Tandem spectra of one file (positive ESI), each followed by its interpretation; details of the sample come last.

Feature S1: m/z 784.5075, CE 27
81.070, int 2
86.096, int 3
95.085, int 3
184.072, int 100 (C5H15NO4P+)
185.076, int 4
599.499, int 41 (C39H67O4+ (C3H8NO6P lost))
643.465, int 2
Identity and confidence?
C42H75NO10P+; most likely C42H74NO10P as [M+H]+. No structure assigned. Class: Glycerophospholipids. Observed at 9.8 min.

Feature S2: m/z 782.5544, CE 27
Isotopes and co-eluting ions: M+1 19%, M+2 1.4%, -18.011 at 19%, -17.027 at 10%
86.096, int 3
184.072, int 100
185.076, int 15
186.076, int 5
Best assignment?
Unassigned. Observed at 10.4 min.

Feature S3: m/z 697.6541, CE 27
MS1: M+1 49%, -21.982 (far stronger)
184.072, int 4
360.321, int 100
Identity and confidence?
Ion formula C44H86N2NaO2+; adduct and structure open. Observed at 8.6 min.

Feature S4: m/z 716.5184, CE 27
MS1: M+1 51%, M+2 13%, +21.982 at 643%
86.096, int 2
184.072, int 100 (C5H15NO4P+)
282.277, int 2
716.514, int 2 (precursor)
Annotation?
Ion formula C39H75NO8P+; adduct and structure open. Class: Glycerophospholipids. Observed at 9.8 min.

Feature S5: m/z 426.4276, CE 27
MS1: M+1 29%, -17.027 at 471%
95.085, int 3
97.101, int 2
109.101, int 3
409.401, int 100 (C27H53O2+ (NH3 lost))
What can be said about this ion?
C27H56NO2+; most likely C27H52O2 as [M+NH4]+. No structure assigned. Observed at 10.0 min.
Possible structures for C27H52O2 [M+NH4]+ (probability): 0.06 2,4,6-trimethyltetracos-2-enoic acid, CCCCCCCCCCCCCCCCCCC(C)CC(C)C=C(C)C(=O)O | 0.94 none of these

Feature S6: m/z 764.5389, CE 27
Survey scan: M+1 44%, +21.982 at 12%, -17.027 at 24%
81.070, int 2
95.085, int 3
109.101, int 2
239.235, int 3
263.235, int 3
337.272, int 3
575.500, int 100 (C37H67O4+ (C3H12NO6P lost))
Identity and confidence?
C40H79NO10P+; most likely C40H75O10P as [M+NH4]+. No structure assigned. Class: Glycerophospholipids. Observed at 10.1 min.

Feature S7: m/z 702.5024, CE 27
86.096, int 2
184.072, int 100 (C5H15NO4P+)
185.075, int 14
561.484, int 8 (C36H65O4+ (C2H8NO4P lost))
Best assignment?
Ion formula C38H73NO8P+; adduct and structure open. Class: Glycerophospholipids. Observed at 10.5 min.

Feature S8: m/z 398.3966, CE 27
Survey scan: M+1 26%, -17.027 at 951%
95.085, int 3
97.101, int 2
109.101, int 3
381.370, int 100 (C25H49O2+ (NH3 lost))
382.311, int 2
Best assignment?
Ion formula C25H52NO2+; adduct and structure open. Observed at 8.9 min.
Possible structures for C25H48O2 [M+NH4]+ (probability): 0.07 CCC(=O)CCCCCCCCCCCCCCCCCCCCC(C)=O (in silico) | 0.06 4,6-Pentacosanedione, CCCCCCCCCCCCCCCCCCCC(=O)CC(=O)CCC | 0.05 6,8-Pentacosanedione, CCCCCCCCCCCCCCCCCC(=O)CC(=O)CCCCC | 0.82 none of these

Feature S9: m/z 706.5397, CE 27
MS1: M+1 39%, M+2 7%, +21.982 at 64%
86.096, int 2
184.072, int 100 (C5H15NO4P+)
185.076, int 18
186.076, int 15
187.080, int 2
What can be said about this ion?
phosphatidylcholine; PC 30:0; C38H76NO8P; [M+H]+. Observed at 10.9 min.

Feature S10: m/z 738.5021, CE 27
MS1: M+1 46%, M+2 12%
81.070, int 4 (C6H9+)
93.069, int 3
95.085, int 5 (C7H11+)
107.085, int 3
109.101, int 3
121.101, int 5 (C9H13+)
123.116, int 2
135.116, int 3
261.220, int 2
263.235, int 4
597.484, int 100 (C39H65O4+ (C2H8NO4P lost))
Which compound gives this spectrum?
Ion formula C41H73NO8P+; adduct and structure open. Class: Glycerophospholipids. Observed at 10.0 min.

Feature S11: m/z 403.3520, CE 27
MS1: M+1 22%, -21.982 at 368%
85.101, int 1 (C6H13+)
89.059, int 2
151.095, int 1
292.051, int 1
403.352, int 100 (precursor)
Identity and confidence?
Ion formula C25H48NaO2+; adduct and structure open. Another ion of the same compound would help confirm this. Observed at 9.0 min.

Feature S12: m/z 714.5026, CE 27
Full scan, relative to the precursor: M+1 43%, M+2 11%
81.070, int 3
95.085, int 5 (C7H11+)
109.101, int 3
121.101, int 3
135.116, int 2
239.236, int 4
304.262, int 2
573.485, int 100 (C37H65O4+ (C2H8NO4P lost))
Identity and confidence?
Ion formula C39H73NO8P+; adduct and structure open. Class: Glycerophospholipids. Observed at 10.3 min.

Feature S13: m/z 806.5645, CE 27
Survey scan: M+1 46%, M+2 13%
86.096, int 5 (C5H12N+)
146.981, int 5
184.072, int 100 (C5H15NO4P+)
622.485, int 2
623.488, int 8
747.480, int 2
806.558, int 3 (precursor)
Which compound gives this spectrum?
C46H81NO8P+; most likely C46H80NO8P as [M+H]+. No structure assigned. Class: Glycerophospholipids. Observed at 10.4 min.

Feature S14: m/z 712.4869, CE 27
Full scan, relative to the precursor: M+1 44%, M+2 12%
81.070, int 4
83.085, int 2
93.070, int 2
95.085, int 5 (C7H11+)
107.085, int 2
109.100, int 2
121.100, int 6 (C9H13+)
123.116, int 3
135.116, int 5 (C10H15+)
219.209, int 2
237.219, int 3
429.269, int 8
430.273, int 11 (C22H41NO5P+)
565.475, int 2
571.469, int 100 (C37H63O4+ (C2H8NO4P lost))
597.484, int 3
695.500, int 7
Identity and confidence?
C39H71NO8P+; most likely C39H70NO8P as [M+H]+. No structure assigned. Class: Glycerophospholipids. Observed at 9.8 min.

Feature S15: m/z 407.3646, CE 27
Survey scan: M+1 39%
81.070, int 38 (C6H9+)
83.085, int 16 (C6H11+)
95.085, int 54 (C7H11+)
97.101, int 21 (C7H13+)
107.085, int 19 (C8H11+)
109.101, int 46 (C8H13+)
111.116, int 12 (C8H15+)
119.085, int 11 (C9H11+)
121.101, int 24 (C9H13+)
123.116, int 31 (C9H15+)
133.100, int 12 (C10H13+)
135.116, int 19 (C10H15+)
137.132, int 15 (C10H17+)
147.116, int 18 (C11H15+)
149.132, int 20 (C11H17+)
159.116, int 16 (C12H15+)
161.131, int 20 (C12H17+)
163.147, int 14 (C12H19+)
173.131, int 13 (C13H17+)
175.147, int 15 (C13H19+)
187.147, int 12 (C14H19+)
189.163, int 15 (C14H21+)
201.163, int 13 (C15H21+)
203.178, int 13 (C15H23+)
215.178, int 14 (C16H23+ (C14H24 lost))
269.225, int 11 (C20H29+ (C10H18 lost))
361.324, int 21
407.363, int 100 (precursor)
Which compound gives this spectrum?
Ion formula C30H47+; adduct and structure open. Observed at 9.2 min.

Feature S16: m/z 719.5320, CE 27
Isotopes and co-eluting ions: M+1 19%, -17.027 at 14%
81.070, int 3
83.085, int 2
95.085, int 5 (C7H11+)
96.088, int 2
109.101, int 3
123.116, int 2
184.072, int 39 (C5H15NO4P+)
240.239, int 2
264.238, int 2
575.500, int 2
576.503, int 26
577.507, int 19
578.509, int 100 (C36H68NO4+ (C2H8NO4P lost))
Identity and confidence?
Ion formula C38H76N2O8P+; adduct and structure open. Another ion of the same compound would help confirm this. Observed at 10.9 min.

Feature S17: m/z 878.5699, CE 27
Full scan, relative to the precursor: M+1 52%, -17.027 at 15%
81.069, int 2
95.085, int 3
109.101, int 2
121.100, int 2
601.515, int 100 (C39H69O4+)
Annotation?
C45H85NO13P+; most likely C45H81O13P as [M+NH4]+. No structure assigned. Class: Glycerophospholipids. Observed at 10.1 min.

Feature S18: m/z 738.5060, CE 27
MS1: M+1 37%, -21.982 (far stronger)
81.069, int 2
95.085, int 3
105.069, int 2
109.101, int 2
120.965, int 24
121.100, int 2
164.007, int 62 (C2H8NNaO4P+)
203.178, int 6 (C15H23+)
206.189, int 30 (C14H24N+)
220.204, int 100 (C15H26N+)
221.188, int 2
234.220, int 36
248.236, int 2
335.256, int 4
356.350, int 3
415.219, int 2
439.219, int 3
558.521, int 92
560.536, int 8
575.500, int 30
576.530, int 4
597.481, int 68 (C37H66NaO4+ (C2H8NO4P lost))
615.492, int 2
695.458, int 20 (C37H69NaO8P+ (C2H5N lost))
738.500, int 15 (precursor)
Identity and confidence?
Lipid PE 34:2 (C39H74NO8P, [M+Na]+); chains and positions are not fixed. Another ion of the same compound would help confirm this. Observed at 11.4 min.

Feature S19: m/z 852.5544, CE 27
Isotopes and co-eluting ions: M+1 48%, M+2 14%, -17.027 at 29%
81.069, int 2
95.085, int 4
109.101, int 2
239.235, int 3
263.235, int 3
575.500, int 100 (C37H67O4+)
What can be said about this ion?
C43H83NO13P+; most likely C43H79O13P as [M+NH4]+. No structure assigned. Class: Glycerophospholipids. Observed at 9.9 min.

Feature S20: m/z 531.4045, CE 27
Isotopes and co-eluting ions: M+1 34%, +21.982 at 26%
83.085, int 3 (C6H11+)
85.101, int 11 (C6H13+)
97.101, int 10 (C7H13+)
105.000, int 100 (C3H5O2S+)
111.116, int 8 (C8H15+)
123.010, int 7 (C3H7O3S+)
273.186, int 4 (C15H29O2S+)
291.197, int 3 (C15H31O3S+)
345.207, int 11 (C18H33O4S+ (C12H26O lost))
531.406, int 2 (precursor)
Which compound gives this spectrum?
[M+H]+ of C30H58O5S; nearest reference CCCCCCCCCCCCOC(=O)CCSCCC(=O)OCCCCCCC(O)CCCCC, or a close isomer. Branching and double-bond position are not determined by this spectrum. Compound class: Organic acids and derivatives / Carboxylic acids and derivatives. Observed at 10.1 min.

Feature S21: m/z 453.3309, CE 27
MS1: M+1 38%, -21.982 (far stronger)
187.035, int 100 (C9H8NaO3+)
453.331, int 23 (precursor)
Annotation?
Ion formula C28H46NaO3+; adduct and structure open. Another ion of the same compound would help confirm this. Observed at 9.9 min.

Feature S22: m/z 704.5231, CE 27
86.096, int 2
184.072, int 100 (C5H15NO4P+)
185.076, int 14
563.500, int 3
Best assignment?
Lipid PC 30:1 (C38H74NO8P, [M+H]+); chains and positions are not fixed. Observed at 11.2 min.

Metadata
Sample origin: Helicoverpa armigera
MS platform: Thermo Fusion Tribrid Orbitrap
Material: whole larvae
Treatment: artificial diet (control)
Method: positive mode
Time: early response (0.5-6 h)
Medium: artificial diet
Sample metadata: sample source: Early
Title: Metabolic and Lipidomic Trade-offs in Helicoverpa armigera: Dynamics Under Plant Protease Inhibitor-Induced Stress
